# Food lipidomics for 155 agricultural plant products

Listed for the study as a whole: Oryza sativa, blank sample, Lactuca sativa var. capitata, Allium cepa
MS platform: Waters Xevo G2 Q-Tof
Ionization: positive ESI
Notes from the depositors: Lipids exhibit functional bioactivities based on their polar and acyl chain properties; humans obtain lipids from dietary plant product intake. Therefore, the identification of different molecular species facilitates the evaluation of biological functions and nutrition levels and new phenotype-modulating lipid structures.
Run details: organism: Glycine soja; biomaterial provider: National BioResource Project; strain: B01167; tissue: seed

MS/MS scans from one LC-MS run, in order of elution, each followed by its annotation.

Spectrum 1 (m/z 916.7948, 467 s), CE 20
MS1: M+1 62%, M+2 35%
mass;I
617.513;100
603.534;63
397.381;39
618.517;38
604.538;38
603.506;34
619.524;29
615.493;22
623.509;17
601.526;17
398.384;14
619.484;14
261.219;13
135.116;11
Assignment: Ion formula C57H106NO7+; adduct and structure open. Likely class: Glycerolipids. Confidence 0.94.
Peak formulas, by exact mass: m/z 617.513 C39H69O5+; m/z 604.538 C38H70NO4+; m/z 603.534 C39H71O4+; m/z 603.506 C38H67O5+; m/z 601.526 C39H69O4+; m/z 397.381 C29H49+; m/z 135.116 C10H15+

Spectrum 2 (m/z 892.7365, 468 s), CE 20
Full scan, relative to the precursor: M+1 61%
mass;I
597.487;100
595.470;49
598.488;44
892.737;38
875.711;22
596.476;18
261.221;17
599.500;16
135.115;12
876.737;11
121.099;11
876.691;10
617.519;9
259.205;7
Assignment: Ion formula C57H98NO6+; adduct and structure open. Likely class: Glycerolipids. Confidence 0.99.
Peak formulas, by exact mass: m/z 892.737 C57H98NO6+ (precursor); m/z 875.711 C57H95O6+; m/z 617.519 C39H69O5+; m/z 597.487 C39H65O4+; m/z 595.470 C39H63O4+; m/z 261.221 C18H29O+; m/z 259.205 C18H27O+

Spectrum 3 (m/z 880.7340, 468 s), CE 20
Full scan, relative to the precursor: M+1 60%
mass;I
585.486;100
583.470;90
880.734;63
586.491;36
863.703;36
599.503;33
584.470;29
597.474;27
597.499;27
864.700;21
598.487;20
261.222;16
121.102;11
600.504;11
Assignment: Formula only (level 4): ion C56H98NO6+; adduct uncertain.
Peak formulas, by exact mass: m/z 880.734 C56H98NO6+ (precursor); m/z 599.503 C39H67O4+; m/z 598.487 C38H64NO4+; m/z 585.486 C38H65O4+; m/z 584.470 C37H62NO4+; m/z 583.470 C38H63O4+; m/z 261.222 C18H29O+; m/z 121.102 C9H13+

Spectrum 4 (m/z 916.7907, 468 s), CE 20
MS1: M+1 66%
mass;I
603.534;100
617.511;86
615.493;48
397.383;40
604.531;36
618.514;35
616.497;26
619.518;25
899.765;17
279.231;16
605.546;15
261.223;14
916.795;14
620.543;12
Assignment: Ion formula C57H106NO7+; adduct and structure open. Confidence 0.99.
Peak formulas, by exact mass: m/z 916.795 C57H106NO7+ (precursor); m/z 616.497 C38H66NO5+; m/z 604.531 C38H70NO4+; m/z 603.534 C39H71O4+; m/z 397.383 C29H49+; m/z 279.231 C18H31O2+; m/z 261.223 C18H29O+

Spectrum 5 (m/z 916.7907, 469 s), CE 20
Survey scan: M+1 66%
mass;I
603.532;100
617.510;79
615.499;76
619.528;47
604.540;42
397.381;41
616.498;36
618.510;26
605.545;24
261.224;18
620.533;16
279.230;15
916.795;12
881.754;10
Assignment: Ion formula C57H106NO7+; adduct and structure open. Confidence 0.99.
Peak formulas, by exact mass: m/z 916.795 C57H106NO7+ (precursor); m/z 619.528 C39H71O5+; m/z 616.498 C38H66NO5+; m/z 615.499 C39H67O5+; m/z 603.532 C39H71O4+; m/z 261.224 C18H29O+

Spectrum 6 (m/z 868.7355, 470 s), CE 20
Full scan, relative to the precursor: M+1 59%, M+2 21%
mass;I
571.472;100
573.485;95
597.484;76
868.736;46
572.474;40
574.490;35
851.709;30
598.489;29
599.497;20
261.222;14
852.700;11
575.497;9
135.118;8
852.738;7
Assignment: Ion formula C55H98NO6+; adduct and structure open. Confidence 1.00.
Peak formulas, by exact mass: m/z 868.736 C55H98NO6+ (precursor); m/z 851.709 C55H95O6+; m/z 573.485 C37H65O4+; m/z 571.472 C37H63O4+; m/z 261.222 C18H29O+; m/z 135.118 C10H15+

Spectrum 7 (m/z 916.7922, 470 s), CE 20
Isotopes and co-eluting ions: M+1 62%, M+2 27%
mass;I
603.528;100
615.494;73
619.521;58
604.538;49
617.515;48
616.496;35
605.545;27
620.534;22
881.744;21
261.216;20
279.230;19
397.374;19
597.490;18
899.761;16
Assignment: Ion formula C57H106NO7+; adduct and structure open. Likely class: Glycerolipids. Confidence 0.99.
Peak formulas, by exact mass: m/z 617.515 C39H69O5+; m/z 604.538 C38H70NO4+

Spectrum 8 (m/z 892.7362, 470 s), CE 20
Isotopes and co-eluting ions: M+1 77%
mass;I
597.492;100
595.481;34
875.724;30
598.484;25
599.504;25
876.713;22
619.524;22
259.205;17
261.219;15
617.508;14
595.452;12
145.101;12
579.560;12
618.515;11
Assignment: Ion formula C57H98NO6+; adduct and structure open. Likely class: Glycerolipids. Confidence 0.99.
Peak formulas, by exact mass: m/z 876.713 C56H94NO6+; m/z 618.515 C38H68NO5+; m/z 599.504 C39H67O4+; m/z 598.484 C38H64NO4+; m/z 597.492 C39H65O4+; m/z 259.205 C18H27O+; m/z 145.101 C11H13+

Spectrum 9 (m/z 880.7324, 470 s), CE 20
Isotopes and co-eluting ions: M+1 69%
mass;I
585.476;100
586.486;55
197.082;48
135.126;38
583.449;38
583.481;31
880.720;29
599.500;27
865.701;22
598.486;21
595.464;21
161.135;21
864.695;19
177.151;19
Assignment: Tentative composition C56H98NO6+. Confidence 0.53.
Peak formulas, by exact mass: m/z 598.486 C38H64NO4+; m/z 586.486 C37H64NO4+; m/z 197.082 C10H13O4+

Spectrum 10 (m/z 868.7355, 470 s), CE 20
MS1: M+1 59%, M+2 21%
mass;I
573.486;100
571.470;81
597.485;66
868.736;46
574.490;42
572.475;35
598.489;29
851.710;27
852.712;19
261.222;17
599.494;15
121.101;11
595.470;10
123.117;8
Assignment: Ion formula C55H98NO6+; adduct and structure open. Likely class: Glycerolipids. Confidence 1.00.
Peak formulas, by exact mass: m/z 868.736 C55H98NO6+ (precursor); m/z 852.712 C54H94NO6+; m/z 851.710 C55H95O6+; m/z 595.470 C39H63O4+; m/z 573.486 C37H65O4+; m/z 571.470 C37H63O4+; m/z 261.222 C18H29O+; m/z 123.117 C9H15+; m/z 121.101 C9H13+

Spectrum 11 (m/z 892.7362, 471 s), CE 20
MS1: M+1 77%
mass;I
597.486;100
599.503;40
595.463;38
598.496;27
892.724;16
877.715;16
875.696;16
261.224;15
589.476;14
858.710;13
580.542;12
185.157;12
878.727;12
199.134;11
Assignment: Ion formula C57H98NO6+; adduct and structure open. Likely class: Glycerolipids. Confidence 0.96.
Peak formulas, by exact mass: m/z 878.727 C56H96NO6+; m/z 599.503 C39H67O4+; m/z 597.486 C39H65O4+; m/z 261.224 C18H29O+; m/z 199.134 C11H19O3+

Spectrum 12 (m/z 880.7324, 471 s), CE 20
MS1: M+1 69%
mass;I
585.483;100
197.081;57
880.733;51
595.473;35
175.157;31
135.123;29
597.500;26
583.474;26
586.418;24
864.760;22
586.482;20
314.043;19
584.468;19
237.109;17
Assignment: Level 4: C56H98NO6+.
Peak formulas, by exact mass: m/z 880.733 C56H98NO6+ (precursor); m/z 595.473 C39H63O4+; m/z 586.482 C37H64NO4+; m/z 584.468 C37H62NO4+; m/z 583.474 C38H63O4+; m/z 197.081 C10H13O4+

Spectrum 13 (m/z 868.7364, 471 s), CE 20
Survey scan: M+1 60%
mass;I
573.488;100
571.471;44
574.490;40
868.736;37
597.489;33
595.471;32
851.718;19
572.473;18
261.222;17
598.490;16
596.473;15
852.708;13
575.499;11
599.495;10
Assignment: Ion formula C55H98NO6+; adduct and structure open. Likely class: Glycerolipids. Confidence 1.00.
Peak formulas, by exact mass: m/z 868.736 C55H98NO6+ (precursor); m/z 852.708 C54H94NO6+; m/z 851.718 C55H95O6+; m/z 598.490 C38H64NO4+; m/z 597.489 C39H65O4+; m/z 595.471 C39H63O4+; m/z 573.488 C37H65O4+; m/z 571.471 C37H63O4+; m/z 261.222 C18H29O+

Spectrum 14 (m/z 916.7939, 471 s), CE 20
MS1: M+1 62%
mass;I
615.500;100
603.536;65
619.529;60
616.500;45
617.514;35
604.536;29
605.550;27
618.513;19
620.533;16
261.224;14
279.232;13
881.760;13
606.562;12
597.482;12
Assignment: Ion formula C57H106NO7+; adduct and structure open. Likely class: Glycerolipids. Confidence 0.99.
Peak formulas, by exact mass: m/z 881.760 C57H101O6+; m/z 619.529 C39H71O5+; m/z 618.513 C38H68NO5+; m/z 617.514 C39H69O5+; m/z 616.500 C38H66NO5+; m/z 615.500 C39H67O5+; m/z 605.550 C39H73O4+; m/z 604.536 C38H70NO4+; m/z 603.536 C39H71O4+; m/z 279.232 C18H31O2+; m/z 261.224 C18H29O+

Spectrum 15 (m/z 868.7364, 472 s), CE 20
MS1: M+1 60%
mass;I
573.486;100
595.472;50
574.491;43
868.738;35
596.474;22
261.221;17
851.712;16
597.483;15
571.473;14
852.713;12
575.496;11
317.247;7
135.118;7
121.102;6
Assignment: Ion formula C55H98NO6+; adduct and structure open. Likely class: Glycerolipids. Confidence 1.00.
Peak formulas, by exact mass: m/z 868.738 C55H98NO6+ (precursor); m/z 852.713 C54H94NO6+; m/z 851.712 C55H95O6+; m/z 595.472 C39H63O4+; m/z 573.486 C37H65O4+; m/z 571.473 C37H63O4+; m/z 317.247 C21H33O2+; m/z 261.221 C18H29O+; m/z 135.118 C10H15+; m/z 121.102 C9H13+

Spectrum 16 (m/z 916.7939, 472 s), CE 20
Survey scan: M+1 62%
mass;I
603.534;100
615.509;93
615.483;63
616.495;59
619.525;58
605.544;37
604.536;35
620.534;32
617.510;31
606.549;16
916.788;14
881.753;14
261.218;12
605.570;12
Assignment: Ion formula C57H106NO7+; adduct and structure open. Confidence 0.99.
Peak formulas, by exact mass: m/z 616.495 C38H66NO5+; m/z 603.534 C39H71O4+

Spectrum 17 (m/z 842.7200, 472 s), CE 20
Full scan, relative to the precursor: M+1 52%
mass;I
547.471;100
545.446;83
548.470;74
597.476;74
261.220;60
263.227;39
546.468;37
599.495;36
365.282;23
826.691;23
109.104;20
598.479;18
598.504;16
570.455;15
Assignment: Ion formula C53H96NO6+; adduct and structure open. Likely class: Glycerolipids. Confidence 0.94.
Peak formulas, by exact mass: m/z 826.691 C52H92NO6+; m/z 598.504 C35H68NO6+; m/z 570.455 C36H60NO4+; m/z 548.470 C34H62NO4+; m/z 547.471 C35H63O4+

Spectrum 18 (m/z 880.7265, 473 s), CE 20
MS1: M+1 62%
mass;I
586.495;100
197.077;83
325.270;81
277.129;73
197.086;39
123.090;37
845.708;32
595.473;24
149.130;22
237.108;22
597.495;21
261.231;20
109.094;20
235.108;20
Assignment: Not annotated.

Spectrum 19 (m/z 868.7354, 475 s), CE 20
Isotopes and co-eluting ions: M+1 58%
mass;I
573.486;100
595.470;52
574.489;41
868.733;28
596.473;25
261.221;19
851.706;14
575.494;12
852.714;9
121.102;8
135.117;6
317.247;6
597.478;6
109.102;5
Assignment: Ion formula C55H98NO6+; adduct and structure open. Likely class: Glycerolipids. Confidence 1.00.
Peak formulas, by exact mass: m/z 868.733 C55H98NO6+ (precursor); m/z 852.714 C54H94NO6+; m/z 595.470 C39H63O4+; m/z 573.486 C37H65O4+; m/z 317.247 C21H33O2+; m/z 261.221 C18H29O+; m/z 135.117 C10H15+; m/z 121.102 C9H13+; m/z 109.102 C8H13+

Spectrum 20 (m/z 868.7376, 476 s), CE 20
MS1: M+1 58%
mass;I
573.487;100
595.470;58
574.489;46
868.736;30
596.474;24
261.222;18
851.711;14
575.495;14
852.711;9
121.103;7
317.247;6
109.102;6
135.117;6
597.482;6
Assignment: Ion formula C55H98NO6+; adduct and structure open. Likely class: Glycerolipids. Confidence 1.00.
Peak formulas, by exact mass: m/z 868.736 C55H98NO6+ (precursor); m/z 852.711 C54H94NO6+; m/z 851.711 C55H95O6+; m/z 595.470 C39H63O4+; m/z 573.487 C37H65O4+; m/z 317.247 C21H33O2+; m/z 261.222 C18H29O+; m/z 135.117 C10H15+; m/z 121.103 C9H13+; m/z 109.102 C8H13+

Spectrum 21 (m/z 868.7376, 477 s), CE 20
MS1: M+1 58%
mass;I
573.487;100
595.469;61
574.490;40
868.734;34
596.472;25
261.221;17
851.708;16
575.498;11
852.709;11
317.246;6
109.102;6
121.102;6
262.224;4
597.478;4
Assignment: Ion formula C55H98NO6+; adduct and structure open. Confidence 1.00.
Peak formulas, by exact mass: m/z 868.734 C55H98NO6+ (precursor); m/z 852.709 C54H94NO6+; m/z 573.487 C37H65O4+; m/z 261.221 C18H29O+; m/z 121.102 C9H13+; m/z 109.102 C8H13+

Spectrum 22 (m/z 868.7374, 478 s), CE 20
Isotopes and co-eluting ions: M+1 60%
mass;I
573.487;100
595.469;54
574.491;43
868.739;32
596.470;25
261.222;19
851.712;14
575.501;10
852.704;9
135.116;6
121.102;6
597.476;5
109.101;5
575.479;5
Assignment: Ion formula C55H98NO6+; adduct and structure open. Likely class: Glycerolipids. Confidence 1.00.
Peak formulas, by exact mass: m/z 868.739 C55H98NO6+ (precursor); m/z 852.704 C54H94NO6+; m/z 851.712 C55H95O6+; m/z 575.501 C37H67O4+; m/z 573.487 C37H65O4+; m/z 261.222 C18H29O+; m/z 135.116 C10H15+; m/z 121.102 C9H13+; m/z 109.101 C8H13+

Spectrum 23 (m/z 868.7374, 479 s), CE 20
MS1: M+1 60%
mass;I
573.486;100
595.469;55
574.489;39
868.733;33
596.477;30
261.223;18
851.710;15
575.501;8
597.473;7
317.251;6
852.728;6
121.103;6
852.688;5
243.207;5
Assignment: Ion formula C55H98NO6+; adduct and structure open. Likely class: Glycerolipids. Confidence 1.00.
Peak formulas, by exact mass: m/z 868.733 C55H98NO6+ (precursor); m/z 851.710 C55H95O6+; m/z 573.486 C37H65O4+; m/z 317.251 C21H33O2+; m/z 261.223 C18H29O+; m/z 121.103 C9H13+

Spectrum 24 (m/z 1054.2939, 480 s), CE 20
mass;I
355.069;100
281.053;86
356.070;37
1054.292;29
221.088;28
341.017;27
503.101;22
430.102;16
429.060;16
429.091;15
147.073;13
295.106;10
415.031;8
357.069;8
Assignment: Unknown.

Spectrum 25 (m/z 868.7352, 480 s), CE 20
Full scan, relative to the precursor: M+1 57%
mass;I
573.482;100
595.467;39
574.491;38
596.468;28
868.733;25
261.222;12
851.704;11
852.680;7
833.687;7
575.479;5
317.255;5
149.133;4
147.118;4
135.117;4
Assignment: Ion formula C55H98NO6+; adduct and structure open. Likely class: Glycerolipids. Confidence 1.00.
Peak formulas, by exact mass: m/z 868.733 C55H98NO6+ (precursor); m/z 596.468 C38H62NO4+; m/z 261.222 C18H29O+; m/z 149.133 C11H17+

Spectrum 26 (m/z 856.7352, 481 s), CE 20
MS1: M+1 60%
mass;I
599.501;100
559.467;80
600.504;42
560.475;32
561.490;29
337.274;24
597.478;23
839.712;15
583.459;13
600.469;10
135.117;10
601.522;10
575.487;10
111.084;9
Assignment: Ion formula C54H98NO6+; adduct and structure open. Likely class: Glycerolipids. Confidence 0.98.
Peak formulas, by exact mass: m/z 839.712 C54H95O6+; m/z 601.522 C39H69O4+; m/z 600.469 C37H62NO5+; m/z 599.501 C39H67O4+; m/z 561.490 C36H65O4+; m/z 337.274 C21H37O3+; m/z 135.117 C10H15+

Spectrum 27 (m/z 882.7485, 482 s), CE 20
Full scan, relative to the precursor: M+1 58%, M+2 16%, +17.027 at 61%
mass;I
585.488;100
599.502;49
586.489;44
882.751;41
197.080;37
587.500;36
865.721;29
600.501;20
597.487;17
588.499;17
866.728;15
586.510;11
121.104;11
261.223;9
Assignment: Ion formula C56H100NO6+; adduct and structure open. Likely class: Glycerolipids. Confidence 0.99.
Peak formulas, by exact mass: m/z 882.751 C56H100NO6+ (precursor); m/z 866.728 C55H96NO6+; m/z 600.501 C38H66NO4+; m/z 599.502 C39H67O4+; m/z 597.487 C39H65O4+; m/z 588.499 C37H66NO4+; m/z 586.510 C34H68NO6+; m/z 585.488 C38H65O4+; m/z 261.223 C18H29O+; m/z 197.080 C10H13O4+

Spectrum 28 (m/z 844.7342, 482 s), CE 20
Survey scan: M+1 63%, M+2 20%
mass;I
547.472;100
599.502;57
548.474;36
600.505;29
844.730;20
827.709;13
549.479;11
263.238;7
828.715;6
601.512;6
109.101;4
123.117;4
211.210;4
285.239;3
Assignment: Ion formula C53H98NO6+; adduct and structure open. Confidence 0.99.
Peak formulas, by exact mass: m/z 827.709 C53H95O6+; m/z 600.505 C38H66NO4+; m/z 599.502 C39H67O4+; m/z 547.472 C35H63O4+; m/z 263.238 C18H31O+

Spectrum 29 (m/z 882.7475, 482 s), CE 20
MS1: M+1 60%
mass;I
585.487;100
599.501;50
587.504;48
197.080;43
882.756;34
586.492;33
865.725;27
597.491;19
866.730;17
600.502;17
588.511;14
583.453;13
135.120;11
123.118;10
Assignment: Level 3: TG 53:6 | C56H96O6 | [M+NH4]+.
Peak formulas, by exact mass: m/z 882.756 C56H100NO6+ (precursor); m/z 866.730 C55H96NO6+; m/z 865.725 C56H97O6+; m/z 599.501 C39H67O4+; m/z 597.491 C39H65O4+; m/z 587.504 C38H67O4+; m/z 585.487 C38H65O4+; m/z 123.118 C9H15+

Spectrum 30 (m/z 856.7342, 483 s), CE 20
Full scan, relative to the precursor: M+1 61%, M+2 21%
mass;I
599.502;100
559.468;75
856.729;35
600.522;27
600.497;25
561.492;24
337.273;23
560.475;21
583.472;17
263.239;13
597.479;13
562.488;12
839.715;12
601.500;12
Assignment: Ion formula C54H98NO6+; adduct and structure open. Likely class: Glycerolipids. Confidence 0.97.
Peak formulas, by exact mass: m/z 839.715 C54H95O6+; m/z 600.522 C35H70NO6+; m/z 600.497 C38H66NO4+; m/z 599.502 C39H67O4+; m/z 583.472 C38H63O4+; m/z 562.488 C35H64NO4+; m/z 561.492 C36H65O4+; m/z 337.273 C21H37O3+; m/z 263.239 C18H31O+

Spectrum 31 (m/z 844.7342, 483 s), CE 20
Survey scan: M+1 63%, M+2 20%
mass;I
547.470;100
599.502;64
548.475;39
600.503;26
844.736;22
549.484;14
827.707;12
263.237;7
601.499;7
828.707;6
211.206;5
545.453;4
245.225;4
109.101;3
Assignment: Ion formula C53H98NO6+; adduct and structure open. Likely class: Glycerolipids. Confidence 0.99.
Peak formulas, by exact mass: m/z 844.736 C53H98NO6+ (precursor); m/z 828.707 C52H94NO6+; m/z 600.503 C38H66NO4+; m/z 599.502 C39H67O4+; m/z 547.470 C35H63O4+; m/z 263.237 C18H31O+; m/z 211.206 C14H27O+

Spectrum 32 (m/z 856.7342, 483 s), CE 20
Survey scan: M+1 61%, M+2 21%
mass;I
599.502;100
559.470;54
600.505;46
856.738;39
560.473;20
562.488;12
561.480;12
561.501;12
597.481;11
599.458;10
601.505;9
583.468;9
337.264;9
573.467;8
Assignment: Ion formula C54H98NO6+; adduct and structure open. Confidence 0.98.
Peak formulas, by exact mass: m/z 856.738 C54H98NO6+ (precursor); m/z 599.502 C39H67O4+; m/z 562.488 C35H64NO4+; m/z 559.470 C36H63O4+

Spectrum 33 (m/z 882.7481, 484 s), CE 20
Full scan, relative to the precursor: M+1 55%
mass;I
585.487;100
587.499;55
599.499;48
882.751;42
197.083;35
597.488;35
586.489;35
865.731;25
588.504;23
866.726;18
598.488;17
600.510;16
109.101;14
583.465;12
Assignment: Ion formula C56H100NO6+; adduct and structure open. Likely class: Glycerolipids. Confidence 0.99.
Peak formulas, by exact mass: m/z 882.751 C56H100NO6+ (precursor); m/z 866.726 C55H96NO6+; m/z 865.731 C56H97O6+; m/z 598.488 C38H64NO4+; m/z 597.488 C39H65O4+; m/z 585.487 C38H65O4+; m/z 197.083 C10H13O4+; m/z 109.101 C8H13+
